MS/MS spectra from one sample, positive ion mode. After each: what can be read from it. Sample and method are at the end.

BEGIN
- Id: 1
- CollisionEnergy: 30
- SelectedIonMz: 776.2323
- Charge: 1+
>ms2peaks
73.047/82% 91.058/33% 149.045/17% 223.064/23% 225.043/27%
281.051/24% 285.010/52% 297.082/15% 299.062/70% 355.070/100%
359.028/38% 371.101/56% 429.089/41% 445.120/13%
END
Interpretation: Unknown. Retention time: 1.7 min.

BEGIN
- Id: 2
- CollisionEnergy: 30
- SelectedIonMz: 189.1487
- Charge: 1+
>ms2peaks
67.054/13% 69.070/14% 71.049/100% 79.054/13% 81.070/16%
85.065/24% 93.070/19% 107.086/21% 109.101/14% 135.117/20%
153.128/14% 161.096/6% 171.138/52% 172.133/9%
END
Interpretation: Ion C10H21O3+, likely [M+H]+ of C10H20O3; structure open. Retention time: 1.7 min.
Candidates for C10H20O3 [M+H]+, with the chance of each: 10-Hydroxydecanoic acid, O=C(O)CCCCCCCCCO 6%; 2,6-Dimethyl-7-octene-2,3,6-triol, C=CC(C)(O)CCC(O)C(C)(C)O 4%; not listed 90%
Peaks: m/z 67.054 C5H7+; m/z 69.070 C5H9+; m/z 71.049 C4H7O+; m/z 79.054 C6H7+; m/z 81.070 C6H9+; m/z 85.065 C5H9O+; m/z 93.070 C7H9+; m/z 107.086 C8H11+; m/z 109.101 C8H13+; m/z 135.117 C10H15+; m/z 153.128 C10H17O+; m/z 171.138 C10H19O2+

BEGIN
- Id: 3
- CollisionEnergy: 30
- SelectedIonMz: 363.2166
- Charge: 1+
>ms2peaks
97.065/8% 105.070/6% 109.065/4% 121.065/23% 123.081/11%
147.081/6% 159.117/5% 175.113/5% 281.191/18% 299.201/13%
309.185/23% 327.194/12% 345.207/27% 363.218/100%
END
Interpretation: Ion C21H31O5+, likely [M+H]+ of C21H30O5; structure open. Likely class: Steroids and steroid derivatives. Retention time: 1.7 min.
Candidates for C21H30O5 [M+H]+, with the chance of each: Hydrocortisone, CC12CCC(=O)C=C1CCC1C2C(O)CC2(C)C1CCC2(O)C(=O)CO 13%; 6-Hydroxycorticosterone, CC12CCC(=O)C=C1C(O)CC1C2C(O)CC2(C)C(C(=O)CO)CCC12 7%; CC12CCC(=O)C=C1CCC1C2C(O)CC2(C=O)C(C(O)CO)CCC12 6%; CC12CCC(=O)C=C1CCC1C2C(O)CC2(C)C(C(=O)C(O)O)CCC12 5%; not listed 69%
Peaks: m/z 97.065 C6H9O+; m/z 105.070 C8H9+; m/z 109.065 C7H9O+; m/z 121.065 C8H9O+; m/z 123.081 C8H11O+; m/z 147.081 C10H11O+; m/z 159.117 C12H15+; m/z 175.113 C12H15O+; m/z 281.191 C20H25O+; m/z 299.201 C20H27O2+; m/z 309.185 C21H25O2+; m/z 345.207 C21H29O4+; m/z 363.218 C21H31O5+ (precursor)

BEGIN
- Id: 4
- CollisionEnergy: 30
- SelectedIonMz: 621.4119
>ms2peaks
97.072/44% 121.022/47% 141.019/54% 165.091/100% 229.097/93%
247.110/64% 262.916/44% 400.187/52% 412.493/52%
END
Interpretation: Not annotated. Retention time: 1.8 min.

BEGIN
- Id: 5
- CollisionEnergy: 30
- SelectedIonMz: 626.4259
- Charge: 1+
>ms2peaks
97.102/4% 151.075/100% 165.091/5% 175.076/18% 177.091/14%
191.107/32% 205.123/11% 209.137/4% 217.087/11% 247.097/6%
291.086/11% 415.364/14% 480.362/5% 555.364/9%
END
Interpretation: Ion C34H60NO9+, likely [M+NH4]+ of C34H56O9; structure open. Likely class: Prenol lipids. Retention time: 1.8 min.
Peaks: m/z 151.075 C9H11O2+; m/z 165.091 C10H13O2+; m/z 175.076 C11H11O2+; m/z 177.091 C11H13O2+; m/z 191.107 C12H15O2+; m/z 205.123 C13H17O2+; m/z 217.087 C13H13O3+; m/z 247.097 C14H15O4+; m/z 291.086 C15H15O6+

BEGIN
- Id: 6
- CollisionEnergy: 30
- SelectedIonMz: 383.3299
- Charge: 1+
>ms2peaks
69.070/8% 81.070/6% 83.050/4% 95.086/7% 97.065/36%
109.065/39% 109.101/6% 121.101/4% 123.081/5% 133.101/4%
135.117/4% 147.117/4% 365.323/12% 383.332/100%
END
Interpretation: Composition C27H43O+; not identified further. Likely class: Steroids and steroid derivatives. May be an in-source fragment. Retention time: 1.8 min.
Peaks: m/z 69.070 C5H9+; m/z 81.070 C6H9+; m/z 83.050 C5H7O+; m/z 95.086 C7H11+; m/z 97.065 C6H9O+; m/z 109.065 C7H9O+; m/z 109.101 C8H13+; m/z 121.101 C9H13+; m/z 123.081 C8H11O+; m/z 133.101 C10H13+; m/z 135.117 C10H15+; m/z 147.117 C11H15+; m/z 383.332 C27H43O+ (precursor)

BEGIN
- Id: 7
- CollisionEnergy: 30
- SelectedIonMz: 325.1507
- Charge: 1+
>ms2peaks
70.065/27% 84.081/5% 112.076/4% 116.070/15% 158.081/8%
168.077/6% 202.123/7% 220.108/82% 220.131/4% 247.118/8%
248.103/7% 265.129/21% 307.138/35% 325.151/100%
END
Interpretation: Ion C14H21N4O5+, likely [M+H]+ of C14H20N4O5; structure open. Likely class: Carboxylic acids and derivatives. Retention time: 1.8 min.
Peaks: m/z 70.065 C4H8N+; m/z 84.081 C5H10N+; m/z 112.076 C6H10NO+; m/z 116.070 C5H10NO2+; m/z 158.081 C7H12NO3+; m/z 168.077 C7H10N3O2+; m/z 202.123 C13H16NO+; m/z 220.108 C11H14N3O2+; m/z 247.118 C12H15N4O2+; m/z 248.103 C12H14N3O3+; m/z 265.129 C12H17N4O3+; m/z 325.151 C14H21N4O5+ (precursor)

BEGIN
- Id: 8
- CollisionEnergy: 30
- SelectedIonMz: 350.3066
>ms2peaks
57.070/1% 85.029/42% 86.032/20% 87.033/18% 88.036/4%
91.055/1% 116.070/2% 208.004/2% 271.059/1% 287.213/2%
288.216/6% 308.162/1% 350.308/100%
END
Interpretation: Not annotated. Retention time: 1.8 min.

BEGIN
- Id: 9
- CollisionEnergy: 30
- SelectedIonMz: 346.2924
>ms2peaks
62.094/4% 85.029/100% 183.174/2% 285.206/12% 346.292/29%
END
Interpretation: Unknown. Retention time: 1.8 min.

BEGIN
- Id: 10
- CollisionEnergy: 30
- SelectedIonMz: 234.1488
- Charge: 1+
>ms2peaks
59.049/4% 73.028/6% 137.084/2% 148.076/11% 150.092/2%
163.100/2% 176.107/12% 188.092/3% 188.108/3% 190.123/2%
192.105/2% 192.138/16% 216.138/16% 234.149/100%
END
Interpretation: Composition C14H20NO2+; not identified further. Retention time: 1.8 min.
Peaks: m/z 59.049 C3H7O+; m/z 73.028 C3H5O2+; m/z 137.084 C8H11NO+•; m/z 148.076 C9H10NO+; m/z 150.092 C9H12NO+; m/z 163.100 C10H13NO+•; m/z 176.107 C11H14NO+; m/z 188.108 C12H14NO+; m/z 190.123 C12H16NO+; m/z 192.138 C12H18NO+; m/z 216.138 C14H18NO+; m/z 234.149 C14H20NO2+ (precursor)

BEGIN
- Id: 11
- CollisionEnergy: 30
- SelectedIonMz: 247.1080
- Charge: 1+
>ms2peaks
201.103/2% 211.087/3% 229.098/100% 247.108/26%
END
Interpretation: Composition C13H15N2O3+; not identified further. Retention time: 1.8 min.
Peaks: m/z 229.098 C13H13N2O2+; m/z 247.108 C13H15N2O3+ (precursor)

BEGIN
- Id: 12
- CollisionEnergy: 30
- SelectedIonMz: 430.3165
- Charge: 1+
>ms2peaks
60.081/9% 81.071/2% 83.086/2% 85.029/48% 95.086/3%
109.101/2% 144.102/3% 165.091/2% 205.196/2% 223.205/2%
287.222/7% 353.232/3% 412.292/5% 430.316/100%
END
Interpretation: CAR 16:1;O2, C23H43NO6, [M+H]+; acylcarnitine by its class-specific fragments. Retention time: 1.8 min.
Peaks: m/z 60.081 C3H10N+; m/z 81.071 C6H9+; m/z 83.086 C6H11+; m/z 85.029 C4H5O2+; m/z 95.086 C7H11+; m/z 109.101 C8H13+; m/z 144.102 C7H14NO2+; m/z 205.196 C15H25+; m/z 287.222 C16H31O4+; m/z 353.232 C20H33O5+; m/z 430.316 C23H44NO6+ (precursor)

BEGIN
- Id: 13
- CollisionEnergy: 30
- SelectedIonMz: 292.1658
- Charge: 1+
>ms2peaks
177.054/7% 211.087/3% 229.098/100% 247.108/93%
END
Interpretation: Best ion formula, uncertain: C15H22N3O3+. Retention time: 1.9 min.
Peaks: m/z 177.054 C10H9O3+; m/z 229.098 C13H13N2O2+; m/z 247.108 C13H15N2O3+

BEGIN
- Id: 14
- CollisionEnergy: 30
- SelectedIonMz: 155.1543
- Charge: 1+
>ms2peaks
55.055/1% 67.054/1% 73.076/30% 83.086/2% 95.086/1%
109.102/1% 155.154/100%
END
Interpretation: Ion C9H19N2+, likely [M+H]+ of C9H18N2; structure open. Likely class: Organonitrogen compounds. Retention time: 1.9 min.
Candidates for C9H18N2 [M+H]+, with the chance of each: N'-cyclohexyl-N,N-dimethylmethanimidamide, CN(C)C=NC1CCCCC1 7%; N'-cyclohexylpropanimidamide, CCC(N)=NC1CCCCC1 5%; not listed 88%
Peaks: m/z 73.076 C3H9N2+; m/z 83.086 C6H11+; m/z 155.154 C9H19N2+ (precursor)

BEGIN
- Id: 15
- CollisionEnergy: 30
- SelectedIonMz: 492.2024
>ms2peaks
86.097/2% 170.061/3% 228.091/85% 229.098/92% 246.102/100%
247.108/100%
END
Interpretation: Not annotated. Retention time: 1.9 min.

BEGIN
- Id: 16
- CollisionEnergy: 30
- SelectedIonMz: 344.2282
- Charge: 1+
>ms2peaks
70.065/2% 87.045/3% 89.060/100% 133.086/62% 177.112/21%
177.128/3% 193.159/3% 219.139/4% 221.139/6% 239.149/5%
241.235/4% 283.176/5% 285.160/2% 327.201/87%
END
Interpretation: heptaethylene glycol, OCCOCCOCCOCCOCCOCCOCCO; C14H30O8, [M+NH4]+. No standard was run. Likely class: Organooxygen compounds. Retention time: 1.9 min.
Candidates for C14H30O8 [M+NH4]+, with the chance of each: heptaethylene glycol, OCCOCCOCCOCCOCCOCCOCCO 94%; not listed 6%
Peaks: m/z 89.060 C4H9O2+; m/z 133.086 C6H13O3+; m/z 177.112 C8H17O4+; m/z 239.149 C10H23O6+; m/z 283.176 C12H27O7+; m/z 327.201 C14H31O8+

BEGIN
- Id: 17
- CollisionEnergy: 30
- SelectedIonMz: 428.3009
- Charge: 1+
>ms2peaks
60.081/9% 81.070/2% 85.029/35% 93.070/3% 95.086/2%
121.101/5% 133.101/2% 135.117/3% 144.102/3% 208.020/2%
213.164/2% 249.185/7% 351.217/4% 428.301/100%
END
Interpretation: Lipid: CAR 16:2;O2 (C23H41NO6, [M+H]+). Retention time: 1.9 min.
Peaks: m/z 60.081 C3H10N+; m/z 81.070 C6H9+; m/z 85.029 C4H5O2+; m/z 93.070 C7H9+; m/z 95.086 C7H11+; m/z 121.101 C9H13+; m/z 133.101 C10H13+; m/z 135.117 C10H15+; m/z 144.102 C7H14NO2+; m/z 213.164 C16H21+; m/z 249.185 C16H25O2+; m/z 351.217 C20H31O5+; m/z 428.301 C23H42NO6+ (precursor)

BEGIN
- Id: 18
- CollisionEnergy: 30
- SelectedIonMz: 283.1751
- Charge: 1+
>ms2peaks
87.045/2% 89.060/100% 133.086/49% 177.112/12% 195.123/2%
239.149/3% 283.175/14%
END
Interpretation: [M+H]+ of Hexaethylene glycol (C12H26O7); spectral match. OCCOCCOCCOCCOCCOCCO. Class: Organooxygen compounds. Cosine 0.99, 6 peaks. Retention time: 1.9 min.
Peaks: m/z 87.045 C4H7O2+; m/z 89.060 C4H9O2+; m/z 133.086 C6H13O3+; m/z 177.112 C8H17O4+; m/z 195.123 C8H19O5+; m/z 239.149 C10H23O6+; m/z 283.175 C12H27O7+ (precursor)

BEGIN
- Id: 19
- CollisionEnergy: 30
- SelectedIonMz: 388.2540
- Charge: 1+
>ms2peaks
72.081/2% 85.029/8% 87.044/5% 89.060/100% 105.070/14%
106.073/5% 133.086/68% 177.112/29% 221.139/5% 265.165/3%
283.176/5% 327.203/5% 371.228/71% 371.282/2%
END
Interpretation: Octaethylene glycol, OCCOCCOCCOCCOCCOCCOCCOCCO; C16H34O9, [M+NH4]+. No standard was run. Likely class: Organooxygen compounds. Retention time: 1.9 min.
Candidates for C16H34O9 [M+NH4]+, with the chance of each: Octaethylene glycol, OCCOCCOCCOCCOCCOCCOCCOCCO 91%; not listed 9%
Peaks: m/z 85.029 C4H5O2+; m/z 87.044 C4H7O2+; m/z 89.060 C4H9O2+; m/z 105.070 C8H9+; m/z 133.086 C6H13O3+; m/z 177.112 C8H17O4+; m/z 371.228 C16H35O9+

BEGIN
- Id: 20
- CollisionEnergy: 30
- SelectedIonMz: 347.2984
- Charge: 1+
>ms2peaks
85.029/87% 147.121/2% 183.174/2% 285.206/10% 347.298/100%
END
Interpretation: Not annotated. Retention time: 1.9 min.

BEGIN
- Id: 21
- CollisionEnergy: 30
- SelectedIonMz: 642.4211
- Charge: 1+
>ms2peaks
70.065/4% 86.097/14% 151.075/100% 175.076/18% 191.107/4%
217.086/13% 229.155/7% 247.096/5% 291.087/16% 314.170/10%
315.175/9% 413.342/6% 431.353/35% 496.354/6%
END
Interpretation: Ion C34H60NO10+, likely [M+NH4]+ of C34H56O10; structure open. Likely class: Prenol lipids. Retention time: 1.9 min.
Peaks: m/z 151.075 C9H11O2+; m/z 175.076 C11H11O2+; m/z 217.086 C13H13O3+; m/z 247.096 C14H15O4+; m/z 291.087 C15H15O6+; m/z 315.175 C23H23O+; m/z 413.342 C28H45O2+; m/z 431.353 C28H47O3+

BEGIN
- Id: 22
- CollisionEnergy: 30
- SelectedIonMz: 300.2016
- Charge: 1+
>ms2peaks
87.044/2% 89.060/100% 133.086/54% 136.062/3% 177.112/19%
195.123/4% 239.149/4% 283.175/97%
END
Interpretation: Hexaethylene glycol, OCCOCCOCCOCCOCCOCCO; C12H26O7, [M+NH4]+. No standard was run. Likely class: Organooxygen compounds. Retention time: 1.9 min.
Candidates for C12H26O7 [M+NH4]+, with the chance of each: Hexaethylene glycol, OCCOCCOCCOCCOCCOCCO 95%; not listed 5%
Peaks: m/z 89.060 C4H9O2+; m/z 133.086 C6H13O3+; m/z 195.123 C8H19O5+; m/z 283.175 C12H27O7+

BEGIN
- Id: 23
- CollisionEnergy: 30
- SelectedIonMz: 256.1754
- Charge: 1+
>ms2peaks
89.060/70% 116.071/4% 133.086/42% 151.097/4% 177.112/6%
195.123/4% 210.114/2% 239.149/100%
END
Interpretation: pentaethylene glycol, OCCOCCOCCOCCOCCO; C10H22O6, [M+NH4]+. No standard was run. Likely class: Organooxygen compounds. Retention time: 2.0 min.
Candidates for C10H22O6 [M+NH4]+, with the chance of each: pentaethylene glycol, OCCOCCOCCOCCOCCO 91%; not listed 9%
Peaks: m/z 89.060 C4H9O2+; m/z 133.086 C6H13O3+; m/z 151.097 C6H15O4+; m/z 177.112 C8H17O4+; m/z 239.149 C10H23O6+

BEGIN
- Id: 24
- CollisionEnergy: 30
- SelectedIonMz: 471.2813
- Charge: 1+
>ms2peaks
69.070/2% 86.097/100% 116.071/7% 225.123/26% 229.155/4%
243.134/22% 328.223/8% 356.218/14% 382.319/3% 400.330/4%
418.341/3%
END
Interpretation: Ion C22H39N4O7+, likely [M+H]+ of C22H38N4O7; structure open. Retention time: 2.0 min.
Peaks: m/z 86.097 C5H12N+; m/z 116.071 C5H10NO2+; m/z 225.123 C11H17N2O3+; m/z 243.134 C11H19N2O4+; m/z 328.223 C16H30N3O4+; m/z 356.218 C17H30N3O5+

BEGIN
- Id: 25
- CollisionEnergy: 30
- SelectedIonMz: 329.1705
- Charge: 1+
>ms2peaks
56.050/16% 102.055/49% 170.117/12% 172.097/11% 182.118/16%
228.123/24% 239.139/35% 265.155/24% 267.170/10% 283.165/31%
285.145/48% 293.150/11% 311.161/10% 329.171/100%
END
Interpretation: Composition C15H25N2O6+; not identified further. Likely class: Carboxylic acids and derivatives. Retention time: 2.0 min.
Peaks: m/z 56.050 C3H6N+; m/z 102.055 C4H8NO2+; m/z 170.117 C9H16NO2+; m/z 172.097 C8H14NO3+; m/z 182.118 C10H16NO2+; m/z 228.123 C11H18NO4+; m/z 239.139 C12H19N2O3+; m/z 265.155 C14H21N2O3+; m/z 267.170 C14H23N2O3+; m/z 283.165 C14H23N2O4+; m/z 285.145 C13H21N2O5+; m/z 293.150 C15H21N2O4+; m/z 329.171 C15H25N2O6+ (precursor)

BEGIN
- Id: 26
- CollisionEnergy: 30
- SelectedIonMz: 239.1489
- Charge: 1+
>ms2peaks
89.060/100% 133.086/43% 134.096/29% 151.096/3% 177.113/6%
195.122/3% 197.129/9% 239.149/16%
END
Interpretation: Composition C10H23O6+; not identified further. Likely class: Organooxygen compounds. May be an in-source fragment of scan 23. Retention time: 2.0 min.
Peaks: m/z 89.060 C4H9O2+; m/z 133.086 C6H13O3+; m/z 177.113 C8H17O4+; m/z 239.149 C10H23O6+ (precursor)

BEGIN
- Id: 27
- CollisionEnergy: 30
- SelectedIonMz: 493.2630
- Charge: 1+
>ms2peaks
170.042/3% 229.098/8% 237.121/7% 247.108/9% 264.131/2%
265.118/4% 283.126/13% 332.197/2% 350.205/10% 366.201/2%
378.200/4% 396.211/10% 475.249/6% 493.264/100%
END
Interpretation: Ion C22H38N4NaO7+, likely [M+Na]+ of C22H38N4O7; structure open. Retention time: 2.0 min.
Peaks: m/z 170.042 C5H9NNaO4+; m/z 229.098 C13H13N2O2+; m/z 237.121 C10H18N2NaO3+; m/z 247.108 C13H15N2O3+; m/z 264.131 C11H19N3NaO3+; m/z 265.118 C13H17N2O4+; m/z 332.197 C18H26N3O3+; m/z 350.205 C16H29N3NaO4+; m/z 366.201 C16H29N3NaO5+; m/z 378.200 C17H29N3NaO5+; m/z 396.211 C17H31N3NaO6+; m/z 493.264 C22H38N4NaO7+ (precursor)

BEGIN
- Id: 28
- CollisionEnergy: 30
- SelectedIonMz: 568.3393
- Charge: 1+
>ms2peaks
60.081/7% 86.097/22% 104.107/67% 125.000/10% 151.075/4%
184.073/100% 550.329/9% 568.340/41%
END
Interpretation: Fragments are those of a lysophosphatidylcholine. Mass fits LPC 22:6, C30H50NO7P, as [M+H]+. Retention time: 2.0 min.
Peaks: m/z 60.081 C3H10N+; m/z 86.097 C5H12N+; m/z 104.107 C5H14NO+; m/z 125.000 C2H6O4P+; m/z 151.075 C9H11O2+; m/z 184.073 C5H15NO4P+; m/z 550.329 C30H49NO6P+; m/z 568.340 C30H51NO7P+ (precursor)

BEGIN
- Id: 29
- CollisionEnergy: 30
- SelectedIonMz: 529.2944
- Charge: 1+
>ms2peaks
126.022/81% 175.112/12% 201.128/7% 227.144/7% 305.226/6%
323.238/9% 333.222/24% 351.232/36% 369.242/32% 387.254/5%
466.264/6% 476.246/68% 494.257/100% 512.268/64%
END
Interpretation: Ion C26H45N2O7S+, likely [M+NH4]+ of C26H41NO7S; structure open. Likely class: Steroids and steroid derivatives. Retention time: 2.0 min.
Peaks: m/z 126.022 C2H8NO3S+; m/z 175.112 C12H15O+; m/z 201.128 C14H17O+; m/z 227.144 C16H19O+; m/z 323.238 C23H31O+; m/z 333.222 C24H29O+; m/z 387.254 C24H35O4+; m/z 476.246 C26H38NO5S+; m/z 494.257 C26H40NO6S+; m/z 512.268 C26H42NO7S+

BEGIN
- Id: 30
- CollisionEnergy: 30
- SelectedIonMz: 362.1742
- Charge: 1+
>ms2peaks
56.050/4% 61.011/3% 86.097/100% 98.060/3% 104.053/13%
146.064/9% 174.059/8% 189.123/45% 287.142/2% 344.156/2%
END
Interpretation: Ion C15H28N3O5S+, likely [M+H]+ of C15H27N3O5S; structure open. Likely class: Carboxylic acids and derivatives. Retention time: 2.0 min.
Candidates for C15H27N3O5S [M+H]+, with the chance of each: CSCCC(NC(C)=O)C(=O)NC(CC(C)C)C(=O)NCC(=O)O (in silico) 18%; not listed 82%
Peaks: m/z 56.050 C3H6N+; m/z 86.097 C5H12N+; m/z 104.053 C4H10NS+; m/z 146.064 C6H12NOS+; m/z 174.059 C7H12NO2S+; m/z 189.123 C8H17N2O3+

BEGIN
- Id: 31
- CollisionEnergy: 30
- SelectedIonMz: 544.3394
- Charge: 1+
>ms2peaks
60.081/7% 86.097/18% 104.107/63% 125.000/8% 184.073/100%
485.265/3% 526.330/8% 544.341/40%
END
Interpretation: Composition C26H52NNaO7P+; not identified further. Likely class: Glycerophospholipids. Another ion of the same compound would help confirm this. Retention time: 2.0 min.
Peaks: m/z 60.081 C3H10N+; m/z 86.097 C5H12N+; m/z 104.107 C5H14NO+; m/z 544.341 C26H52NNaO7P+ (precursor)

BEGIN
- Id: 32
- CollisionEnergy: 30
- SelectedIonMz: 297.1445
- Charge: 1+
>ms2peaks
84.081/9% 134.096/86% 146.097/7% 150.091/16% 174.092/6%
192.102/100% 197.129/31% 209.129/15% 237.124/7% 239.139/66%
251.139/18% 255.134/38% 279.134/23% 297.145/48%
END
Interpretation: Ion C14H21N2O5+, likely [M+H]+ of C14H20N2O5; structure open. Likely class: Carboxylic acids and derivatives. Retention time: 2.1 min.
Candidates for C14H20N2O5 [M+H]+, with the chance of each: CC(=O)NC(CCCCn1cccc1C(=O)CO)C(=O)O (in silico) 11%; CC(=O)NC(CCCCn1c(C=O)ccc1CO)C(=O)O (in silico) 3%; not listed 86%
Peaks: m/z 84.081 C5H10N+; m/z 134.096 C9H12N+; m/z 146.097 C10H12N+; m/z 150.091 C9H12NO+; m/z 174.092 C11H12NO+; m/z 192.102 C11H14NO2+; m/z 197.129 C10H17N2O2+; m/z 209.129 C11H17N2O2+; m/z 237.124 C12H17N2O3+; m/z 239.139 C12H19N2O3+; m/z 251.139 C13H19N2O3+; m/z 255.134 C12H19N2O4+; m/z 279.134 C14H19N2O4+; m/z 297.145 C14H21N2O5+ (precursor)

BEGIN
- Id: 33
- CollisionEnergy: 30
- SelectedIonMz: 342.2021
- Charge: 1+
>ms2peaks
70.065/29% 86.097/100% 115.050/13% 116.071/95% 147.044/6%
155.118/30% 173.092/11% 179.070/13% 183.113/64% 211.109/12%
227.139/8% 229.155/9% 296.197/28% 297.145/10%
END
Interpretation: Ion C16H28N3O5+, likely [M+H]+ of C16H27N3O5; structure open. Retention time: 2.1 min.
Peaks: m/z 70.065 C4H8N+; m/z 86.097 C5H12N+; m/z 115.050 C4H7N2O2+; m/z 116.071 C5H10NO2+; m/z 147.044 C9H7O2+; m/z 155.118 C8H15N2O+; m/z 173.092 C7H13N2O3+; m/z 179.070 C10H11O3+; m/z 183.113 C9H15N2O2+; m/z 211.109 C10H15N2O3+; m/z 227.139 C11H19N2O3+; m/z 229.155 C11H21N2O3+; m/z 296.197 C15H26N3O3+; m/z 297.145 C14H21N2O5+

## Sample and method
Instrument: Thermo Q Exactive HF hybrid Orbitrap
Sample metadata: run type: pooled QC; material: Feces; chromatography: HILIC; XBridge BEH Amide (100 x 2.1mm,2.5um)
Dataset: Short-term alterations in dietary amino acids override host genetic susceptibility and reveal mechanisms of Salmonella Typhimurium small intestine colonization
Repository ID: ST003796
